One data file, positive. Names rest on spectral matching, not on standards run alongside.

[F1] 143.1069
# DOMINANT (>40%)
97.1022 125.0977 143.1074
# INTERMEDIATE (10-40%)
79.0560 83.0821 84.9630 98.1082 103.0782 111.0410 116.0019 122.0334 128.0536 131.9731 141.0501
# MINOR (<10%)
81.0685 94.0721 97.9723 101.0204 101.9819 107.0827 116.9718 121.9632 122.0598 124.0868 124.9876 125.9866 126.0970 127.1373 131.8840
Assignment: Ion formula C8H15O2+; adduct and structure open. Confidence 0.99. Eluted at 172 s.
Structure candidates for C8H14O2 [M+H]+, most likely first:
- Cyclohexylacetic acid, O=C(O)CC1CCCCC1, p=0.09
- CCCC1CCCC(=O)O1, p=0.07
- gamma-Octanolactone, CCCCC1CCC(=O)O1, p=0.05
- none of these, p=0.79
Assigned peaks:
- 81.0685 C6H9+ (C2H6O2 lost)
- 97.1022 C7H13+ (CH2O2 lost)
- 125.0977 C8H13O+ (H2O lost)
- 143.1074 precursor

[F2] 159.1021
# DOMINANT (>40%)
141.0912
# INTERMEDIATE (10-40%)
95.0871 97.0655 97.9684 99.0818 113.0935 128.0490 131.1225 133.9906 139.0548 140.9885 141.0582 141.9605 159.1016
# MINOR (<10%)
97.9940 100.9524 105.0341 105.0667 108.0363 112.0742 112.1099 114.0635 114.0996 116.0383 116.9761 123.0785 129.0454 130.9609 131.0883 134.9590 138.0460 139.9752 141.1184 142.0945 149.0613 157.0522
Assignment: Ion formula C8H15O3+; adduct and structure open. Confidence 0.99. Eluted at 113 s.
Structure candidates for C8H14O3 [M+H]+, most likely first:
- 5-Oxooctanoic acid, CCCC(=O)CCCC(=O)O, p=0.06
- Tetrahydro-4-hydroxy-6-propylpyran-2-one, CCCC1CC(O)CC(=O)O1, p=0.04
- none of these, p=0.90
Assigned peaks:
- 95.0871 C7H11+ (CH2O2 + H2O lost)
- 97.0655 C6H9O+ (C2H6O2 lost)
- 99.0818 C6H11O+ (C2H4O2 lost)
- 141.0912 C8H13O2+ (H2O lost)
- 159.1016 precursor

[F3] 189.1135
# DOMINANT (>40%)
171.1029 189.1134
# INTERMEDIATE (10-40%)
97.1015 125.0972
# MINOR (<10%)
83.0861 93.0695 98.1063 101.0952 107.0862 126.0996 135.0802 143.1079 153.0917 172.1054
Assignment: Azelaic acid, C9H16O4, [M+H]+, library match (level 2). SMILES O=C(O)CCCCCCCC(=O)O. Class: Lipids and lipid-like molecules > Fatty Acyls. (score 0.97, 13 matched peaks). Eluted at 191 s.
Assigned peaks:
- 83.0861 C6H11+
- 93.0695 C7H9+ (C2H8O4 lost)
- 97.1015 C7H13+ (C2H4O4 lost)
- 101.0952 C6H13O+ (C3H4O3 lost)
- 107.0862 C8H11+ (CH6O4 lost)
- 125.0972 C8H13O+ (CH2O2 + H2O lost)
- 135.0802 C9H11O+ (3 H2O lost)
- 143.1079 C8H15O2+ (CH2O2 lost)
- 153.0917 C9H13O2+ (2 H2O lost)
- 171.1029 C9H15O3+ (H2O lost)
- 189.1134 precursor

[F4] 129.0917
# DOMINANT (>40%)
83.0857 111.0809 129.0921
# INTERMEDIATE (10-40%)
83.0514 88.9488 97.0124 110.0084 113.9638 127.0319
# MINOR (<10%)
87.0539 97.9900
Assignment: Likely formula C7H12O2 ([M+H]+, ion C7H13O2+). Confidence 0.96. Eluted at 137 s.
Structure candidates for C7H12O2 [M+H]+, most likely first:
- CC1CCC(=O)OC1C, p=0.25
- 5-hydroxy-2,2-dimethylcyclopentan-1-one, CC1(C)CCC(O)C1=O, p=0.07
- 3-ethyl-4,4-dimethyloxetan-2-one, CCC1C(=O)OC1(C)C, p=0.05
- 5-propyloxolan-2-one, CCCC1CCC(=O)O1, p=0.04
- none of these, p=0.59
Assigned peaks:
- 83.0857 C6H11+ (CH2O2 lost)
- 111.0809 C7H11O+ (H2O lost)
- 129.0921 precursor

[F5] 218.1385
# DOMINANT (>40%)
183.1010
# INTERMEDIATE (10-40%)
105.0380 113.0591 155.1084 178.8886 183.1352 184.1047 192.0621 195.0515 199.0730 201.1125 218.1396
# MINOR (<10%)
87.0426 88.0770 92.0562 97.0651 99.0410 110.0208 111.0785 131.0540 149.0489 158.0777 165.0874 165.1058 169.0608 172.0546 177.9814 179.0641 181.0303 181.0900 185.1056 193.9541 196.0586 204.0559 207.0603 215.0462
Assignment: Ion formula C10H20NO4+; adduct and structure open. Confidence 0.97. Eluted at 129 s.
Assigned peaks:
- 87.0426 C4H7O2+
- 88.0770 C4H10NO+
- 97.0651 C6H9O+
- 113.0591 C6H9O2+
- 183.1010 C10H15O3+ (H2O + NH3 lost)
- 201.1125 C10H17O4+ (NH3 lost)
- 218.1396 precursor

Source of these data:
Source: Homo sapiens
Acquired on: maXis (Bruker Daltonics maXis series)
Preparation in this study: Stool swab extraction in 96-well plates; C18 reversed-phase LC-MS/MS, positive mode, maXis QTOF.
Material: human stool
Project: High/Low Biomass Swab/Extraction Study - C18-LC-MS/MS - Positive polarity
Tags: HighBiomass, LowBiomass
